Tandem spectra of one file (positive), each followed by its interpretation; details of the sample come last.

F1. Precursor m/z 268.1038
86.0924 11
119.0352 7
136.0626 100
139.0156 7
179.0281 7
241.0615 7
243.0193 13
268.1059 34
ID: Ion C10H14N5O4+, likely [M+H]+ of C10H13N5O4; structure open. Confidence 0.93. RT = 45 s.
Peak formulas, by exact mass: 268.1059: C10H14N5O4+ (precursor); 136.0626: C5H6N5+ (loss of C5H8O4); 119.0352: C5H3N4+ (loss of C5H11NO4)
Structure candidates for C10H13N5O4 [M+H]+, most likely first: Adenosine, Nc1ncnc2c1ncn2C1OC(CO)C(O)C1O: 47%; something else: 53%

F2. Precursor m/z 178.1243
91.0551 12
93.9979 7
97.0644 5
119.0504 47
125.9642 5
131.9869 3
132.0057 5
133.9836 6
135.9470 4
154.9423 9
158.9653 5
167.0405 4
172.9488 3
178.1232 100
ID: Composition C11H16NO+; not identified further. Confidence 1.00. RT = 113 s.
Peak formulas, by exact mass: 178.1232: C11H16NO+ (precursor); 119.0504: C8H7O+ (loss of C3H9N); 97.0644: C6H9O+ (loss of C5H7N); 91.0551: C7H7+ (loss of C4H9NO)
Structure candidates for C11H16NO [M]+, most likely first: (2-formylphenyl)methyl-trimethylazanium, C[N+](C)(C)Cc1ccccc1C=O: 25%; [(E)-2-(4-hydroxyphenyl)ethenyl]-trimethylazanium, C[N+](C)(C)C=Cc1ccc(O)cc1: 6%; trimethyl(phenacyl)azanium, C[N+](C)(C)CC(=O)c1ccccc1: 5%; trimethyl-(4-methylbenzoyl)azanium, Cc1ccc(C(=O)[N+](C)(C)C)cc1: 4%; something else: 60%

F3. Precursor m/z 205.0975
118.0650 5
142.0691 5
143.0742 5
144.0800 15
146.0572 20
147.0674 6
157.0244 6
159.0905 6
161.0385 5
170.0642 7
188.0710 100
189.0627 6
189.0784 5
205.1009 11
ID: Tryptophan, C11H12N2O2, [M+H]+, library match (level 2). SMILES NC(Cc1c[nH]c2ccccc12)C(=O)O The isomer O=C(O)CNCc1c[nH]c2ccccc12 fits about as well. Belongs to Organoheterocyclic compounds / Indoles and derivatives. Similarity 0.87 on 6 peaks. RT = 128 s.
Peak formulas, by exact mass: 188.0710: C11H10NO2+ (loss of NH3); 144.0800: C10H10N+ (loss of CH3NO2); 118.0650: C8H8N+ (loss of C3H5NO2)

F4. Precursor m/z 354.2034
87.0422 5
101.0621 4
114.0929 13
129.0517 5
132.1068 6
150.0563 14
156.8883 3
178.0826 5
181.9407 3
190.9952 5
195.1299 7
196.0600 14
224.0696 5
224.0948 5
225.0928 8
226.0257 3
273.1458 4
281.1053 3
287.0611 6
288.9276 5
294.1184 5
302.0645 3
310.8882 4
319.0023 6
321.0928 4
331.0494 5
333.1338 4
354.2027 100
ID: Unknown. RT = 149 s

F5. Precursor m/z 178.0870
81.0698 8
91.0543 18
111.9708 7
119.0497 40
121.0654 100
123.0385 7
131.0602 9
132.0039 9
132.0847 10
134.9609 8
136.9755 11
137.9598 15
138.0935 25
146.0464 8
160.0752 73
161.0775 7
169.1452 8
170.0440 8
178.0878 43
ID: Ion C10H12NO2+, likely [M+H]+ of C10H11NO2; structure open. Confidence 0.98. RT = 149 s.
Peak formulas, by exact mass: 178.0878: C10H12NO2+ (precursor); 160.0752: C10H10NO+ (loss of H2O); 121.0654: C8H9O+ (loss of C2H3NO); 119.0497: C8H7O+ (loss of C2H5NO); 91.0543: C7H7+ (loss of C3H5NO2); 81.0698: C6H9+ (loss of C4H3NO2)

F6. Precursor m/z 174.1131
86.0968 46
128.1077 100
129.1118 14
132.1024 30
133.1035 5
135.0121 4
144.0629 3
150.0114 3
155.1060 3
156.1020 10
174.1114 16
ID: Level 2: N-acetyl-l-leucine | C8H15NO3 | [M+H]+ | CC(=O)NC(CC(C)C)C(=O)O Stereochemistry is not determined. (Organic acids and derivatives / Carboxylic acids and derivatives). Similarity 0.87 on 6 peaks. RT = 159 s.
Peak formulas, by exact mass: 174.1114: C8H16NO3+ (precursor); 156.1020: C8H14NO2+ (loss of H2O); 132.1024: C6H14NO2+ (loss of C2H2O); 128.1077: C7H14NO+ (loss of CH2O2); 86.0968: C5H12N+ (loss of C3H4O3)

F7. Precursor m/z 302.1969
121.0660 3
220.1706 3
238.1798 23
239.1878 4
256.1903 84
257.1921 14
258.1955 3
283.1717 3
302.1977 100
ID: Ion C15H28NO5+, likely [M+H]+ of C15H27NO5; structure open. Confidence 0.91. RT = 176 s.
Peak formulas, by exact mass: 302.1977: C15H28NO5+ (precursor); 256.1903: C14H26NO3+ (loss of CH2O2); 238.1798: C14H24NO2+ (loss of CH2O2 + H2O); 220.1706: C14H22NO+ (loss of CH6O4); 121.0660: C8H9O+ (loss of C7H19NO4)

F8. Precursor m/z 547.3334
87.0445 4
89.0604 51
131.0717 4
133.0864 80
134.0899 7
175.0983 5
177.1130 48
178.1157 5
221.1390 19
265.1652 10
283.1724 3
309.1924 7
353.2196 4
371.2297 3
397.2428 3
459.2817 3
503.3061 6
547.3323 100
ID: Composition C24H51O13+; not identified further. Class: Organooxygen compounds. Confidence 0.99. RT = 184 s.
Peak formulas, by exact mass: 547.3323: C24H51O13+ (precursor); 503.3061: C22H47O12+ (loss of C2H4O); 353.2196: C16H33O8+ (loss of C8H18O5); 309.1924: C14H29O7+; 265.1652: C12H25O6+; 221.1390: C10H21O5+; 177.1130: C8H17O4+; 133.0864: C6H13O3+; 89.0604: C4H9O2+; 87.0445: C4H7O2+

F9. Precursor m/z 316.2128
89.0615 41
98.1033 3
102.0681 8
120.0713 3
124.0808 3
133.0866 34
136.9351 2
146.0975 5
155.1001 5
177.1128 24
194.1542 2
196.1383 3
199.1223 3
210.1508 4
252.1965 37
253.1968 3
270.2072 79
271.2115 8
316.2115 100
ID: Ion C16H30NO5+, likely [M+H]+ of C16H29NO5; structure open. Confidence 0.91. RT = 193 s.
Peak formulas, by exact mass: 316.2115: C16H30NO5+ (precursor); 270.2072: C15H28NO3+ (loss of CH2O2); 252.1965: C15H26NO2+ (loss of CH2O2 + H2O); 177.1128: C8H17O4+ (loss of C8H13NO); 146.0975: C10H12N+ (loss of C6H18O5); 133.0866: C6H13O3+ (loss of C10H17NO2)

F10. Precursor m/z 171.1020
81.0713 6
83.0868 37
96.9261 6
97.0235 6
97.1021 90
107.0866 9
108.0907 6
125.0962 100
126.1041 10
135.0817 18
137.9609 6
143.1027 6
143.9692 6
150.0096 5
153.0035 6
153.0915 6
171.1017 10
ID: Composition C9H15O3+; not identified further. Confidence 0.98. RT = 199 s.
Peak formulas, by exact mass: 171.1017: C9H15O3+ (precursor); 153.0915: C9H13O2+ (loss of H2O); 135.0817: C9H11O+ (loss of 2 H2O); 125.0962: C8H13O+ (loss of CH2O2); 107.0866: C8H11+ (loss of CH2O2 + H2O); 97.1021: C7H13+ (loss of C2H2O3)
Structure candidates for C9H14O3 [M+H]+, most likely first: 3-butyl-3-methyloxolane-2,5-dione, CCCCC1(C)CC(=O)OC1=O: 5%; 3,3,4,4-tetramethyloxane-2,6-dione, CC1(C)CC(=O)OC(=O)C1(C)C: 5%; 3-methyl-3-propyloxane-2,6-dione, CCCC1(C)CCC(=O)OC1=O: 3%; something else: 87%

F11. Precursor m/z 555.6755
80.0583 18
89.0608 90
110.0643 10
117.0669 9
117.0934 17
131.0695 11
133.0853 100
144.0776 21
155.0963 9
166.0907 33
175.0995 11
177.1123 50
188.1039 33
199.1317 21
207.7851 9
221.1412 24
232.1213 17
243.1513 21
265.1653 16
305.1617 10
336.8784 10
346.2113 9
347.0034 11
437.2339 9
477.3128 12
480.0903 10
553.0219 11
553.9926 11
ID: Unknown. RT = 241 s

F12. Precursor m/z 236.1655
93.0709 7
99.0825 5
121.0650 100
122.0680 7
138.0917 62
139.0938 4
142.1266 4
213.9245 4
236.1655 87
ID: Level 2: C14H21NO2 | [M+H]+ | CCCCCC(=O)NCCc1ccc(O)cc1. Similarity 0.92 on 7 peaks. RT = 241 s.
Peak formulas, by exact mass: 236.1655: C14H22NO2+ (precursor); 138.0917: C8H12NO+ (loss of C6H10O); 121.0650: C8H9O+ (piece *CCc1ccc(O)cc1); 93.0709: C7H9+ (loss of C7H13NO2)

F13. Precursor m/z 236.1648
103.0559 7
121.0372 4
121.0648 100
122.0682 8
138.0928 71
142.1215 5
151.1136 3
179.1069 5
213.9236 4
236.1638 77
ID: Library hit: c1cc(O)ccc1CCNC(=O)CCCCC; C14H21NO2; [M+H]+. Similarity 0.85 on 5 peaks. RT = 242 s.
Peak formulas, by exact mass: 236.1638: C14H22NO2+ (precursor); 121.0648: C8H9O+ (piece *CCc1ccc(O)cc1)

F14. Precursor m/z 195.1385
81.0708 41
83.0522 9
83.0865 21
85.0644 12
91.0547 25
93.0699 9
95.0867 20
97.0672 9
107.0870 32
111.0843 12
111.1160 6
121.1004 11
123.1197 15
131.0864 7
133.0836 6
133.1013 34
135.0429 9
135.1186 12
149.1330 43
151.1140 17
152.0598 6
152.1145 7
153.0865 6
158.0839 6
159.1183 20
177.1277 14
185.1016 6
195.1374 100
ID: Composition C12H19O2+; not identified further. Confidence 1.00. RT = 258 s.
Peak formulas, by exact mass: 195.1374: C12H19O2+ (precursor); 177.1277: C12H17O+ (loss of H2O); 149.1330: C11H17+ (loss of CH2O2); 133.1013: C10H13+ (loss of C2H6O2); 131.0864: C10H11+ (loss of C2H8O2); 121.1004: C9H13+ (loss of C3H6O2); 111.1160: C8H15+ (loss of C4H4O2); 95.0867: C7H11+ (loss of C5H8O2); 93.0699: C7H9+ (loss of C5H10O2); 91.0547: C7H7+ (loss of C5H12O2); 85.0644: C5H9O+ (loss of C7H10O); 83.0865: C6H11+ (loss of C6H8O2); 81.0708: C6H9+ (loss of C6H10O2)

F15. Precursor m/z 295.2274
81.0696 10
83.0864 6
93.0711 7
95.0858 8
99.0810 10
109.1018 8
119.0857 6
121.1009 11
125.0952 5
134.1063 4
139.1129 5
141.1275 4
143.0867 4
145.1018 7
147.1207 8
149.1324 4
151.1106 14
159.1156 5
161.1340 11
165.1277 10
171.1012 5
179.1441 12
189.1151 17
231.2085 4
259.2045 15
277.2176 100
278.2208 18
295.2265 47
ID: Composition C18H31O3+; not identified further. Confidence 1.00. RT = 258 s.
Peak formulas, by exact mass: 295.2265: C18H31O3+ (precursor); 277.2176: C18H29O2+ (loss of H2O); 259.2045: C18H27O+ (loss of 2 H2O); 179.1441: C12H19O+ (loss of C6H12O2); 171.1012: C9H15O3+ (loss of C9H16); 165.1277: C11H17O+ (loss of C7H14O2); 149.1324: C11H17+ (loss of C7H14O3); 145.1018: C11H13+ (loss of C7H18O3); 143.0867: C11H11+ (loss of C7H20O3); 141.1275: C9H17O+ (loss of C9H14O2); 139.1129: C9H15O+ (loss of C9H16O2); 121.1009: C9H13+ (loss of C9H18O3); 119.0857: C9H11+ (loss of C9H20O3); 109.1018: C8H13+ (loss of C10H18O3); 99.0810: C6H11O+ (loss of C12H20O2); 95.0858: C7H11+; 93.0711: C7H9+; 83.0864: C6H11+; 81.0696: C6H9+

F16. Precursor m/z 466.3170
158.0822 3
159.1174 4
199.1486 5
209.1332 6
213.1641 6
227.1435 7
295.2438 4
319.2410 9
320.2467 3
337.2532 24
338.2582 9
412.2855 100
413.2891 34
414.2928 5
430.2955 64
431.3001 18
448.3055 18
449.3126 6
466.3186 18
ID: glycocholic acid, C26H43NO6, [M+H]+, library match (level 2). SMILES CC(CCC(=O)NCC(=O)O)C1CCC2C3C(O)CC4CC(O)CCC4(C)C3CC(O)C12C. Compound class: Steroids and steroid derivatives. RT = 263 s.
Peak formulas, by exact mass: 466.3186: C26H44NO6+ (precursor); 448.3055: C26H42NO5+ (loss of H2O); 430.2955: C26H40NO4+ (loss of 2 H2O); 412.2855: C26H38NO3+ (loss of 3 H2O); 337.2532: C24H33O+ (loss of C2H11NO5); 319.2410: C24H31+ (loss of C2H13NO6); 227.1435: C16H19O+; 213.1641: C16H21+; 209.1332: C16H17+; 199.1486: C15H19+; 159.1174: C12H15+; 158.0822: C7H12NO3+ (piece *C(C)CCC(=O)NCC(=O)O)

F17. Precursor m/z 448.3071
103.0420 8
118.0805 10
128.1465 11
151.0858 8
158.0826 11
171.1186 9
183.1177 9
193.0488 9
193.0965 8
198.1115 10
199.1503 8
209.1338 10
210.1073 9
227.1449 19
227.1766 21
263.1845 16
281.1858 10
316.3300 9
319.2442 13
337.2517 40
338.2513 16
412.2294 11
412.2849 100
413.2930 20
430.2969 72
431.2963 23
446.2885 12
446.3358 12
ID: Composition C26H42NO5+; not identified further. Class: Steroids and steroid derivatives. Confidence 1.00. RT = 263 s.
Peak formulas, by exact mass: 430.2969: C26H40NO4+ (loss of H2O); 413.2930: C26H39NO3+•; 412.2849: C26H38NO3+ (loss of 2 H2O); 337.2517: C24H33O+ (loss of C2H9NO4); 319.2442: C24H31+ (loss of C2H11NO5); 263.1845: C13H27O5+ (loss of C13H15N); 227.1449: C16H19O+; 209.1338: C16H17+; 198.1115: C10H16NO3+; 193.0488: C10H9O4+; 183.1177: C14H15+

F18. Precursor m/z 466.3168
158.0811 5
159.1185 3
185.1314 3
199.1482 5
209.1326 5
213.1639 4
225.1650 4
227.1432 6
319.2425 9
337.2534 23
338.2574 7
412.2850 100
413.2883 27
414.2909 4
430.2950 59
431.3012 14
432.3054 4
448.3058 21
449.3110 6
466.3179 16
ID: Level 2: glycocholic acid | C26H43NO6 | [M+H]+ | CC(CCC(=O)NCC(=O)O)C1CCC2C3C(O)CC4CC(O)CCC4(C)C3CC(O)C12C. Belongs to Lipids and lipid-like molecules > Steroids and steroid derivatives. RT = 264 s.
Peak formulas, by exact mass: 466.3179: C26H44NO6+ (precursor); 448.3058: C26H42NO5+ (loss of H2O); 430.2950: C26H40NO4+ (loss of 2 H2O); 412.2850: C26H38NO3+ (loss of 3 H2O); 337.2534: C24H33O+ (loss of C2H11NO5); 319.2425: C24H31+ (loss of C2H13NO6); 227.1432: C16H19O+; 225.1650: C17H21+; 213.1639: C16H21+; 209.1326: C16H17+; 199.1482: C15H19+; 158.0811: C7H12NO3+ (piece *C(C)CCC(=O)NCC(=O)O)

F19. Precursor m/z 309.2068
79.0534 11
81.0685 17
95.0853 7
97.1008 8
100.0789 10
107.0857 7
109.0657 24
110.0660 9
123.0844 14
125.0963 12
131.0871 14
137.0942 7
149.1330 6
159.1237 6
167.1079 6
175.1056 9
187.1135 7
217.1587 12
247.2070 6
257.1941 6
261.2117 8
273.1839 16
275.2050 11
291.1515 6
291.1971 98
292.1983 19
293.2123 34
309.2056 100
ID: Composition C18H29O4+; not identified further. Confidence 0.98. RT = 264 s.
Peak formulas, by exact mass: 309.2056: C18H29O4+ (precursor); 291.1971: C18H27O3+ (loss of H2O); 273.1839: C18H25O2+ (loss of 2 H2O); 247.2070: C17H27O+ (loss of CH2O3); 217.1587: C15H21O+ (loss of C3H8O3); 167.1079: C10H15O2+ (loss of C8H14O2); 149.1330: C11H17+ (loss of C7H12O4); 125.0963: C8H13O+ (loss of C10H16O3); 109.0657: C7H9O+; 107.0857: C8H11+; 97.1008: C7H13+; 95.0853: C7H11+; 79.0534: C6H7+

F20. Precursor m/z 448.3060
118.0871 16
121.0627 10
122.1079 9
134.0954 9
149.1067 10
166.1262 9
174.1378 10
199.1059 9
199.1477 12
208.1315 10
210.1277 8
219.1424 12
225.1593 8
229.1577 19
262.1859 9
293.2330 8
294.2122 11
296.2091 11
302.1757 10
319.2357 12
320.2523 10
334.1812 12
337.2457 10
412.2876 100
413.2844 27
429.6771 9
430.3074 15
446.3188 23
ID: Composition C26H42NO5+; not identified further. Class: Steroids and steroid derivatives. Confidence 0.91. RT = 264 s.
Peak formulas, by exact mass: 412.2876: C26H38NO3+ (loss of 2 H2O); 302.1757: C18H24NO3+ (loss of C8H18O2); 293.2330: C15H33O5+ (loss of C11H9N); 229.1577: C16H21O+; 210.1277: C15H16N+; 199.1477: C15H19+; 118.0871: C5H12NO2+
Structure candidates, most likely first: CC(CCC(=O)NCC(=O)O)C1CCC2C3CC(O)C4CC(O)CCC4(C)C3CC(O)C12C as [M+H-H2O]+: 7%; 7-oxo-glycolithocholate, CC(CCC(=O)NCC(=O)O)C1CCC2C3C(=O)CC4CC(O)CCC4(C)C3CCC12C as [M+H]+: 4%; something else: 89%

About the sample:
Sample origin: Homo sapiens
Mass spectrometer: maXis
Study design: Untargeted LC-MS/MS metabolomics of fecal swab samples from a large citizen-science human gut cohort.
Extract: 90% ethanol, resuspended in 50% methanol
Material: feces
Clinical group: unhealthy (not otherwise specified)
Dataset: AmericanGut3K dataset
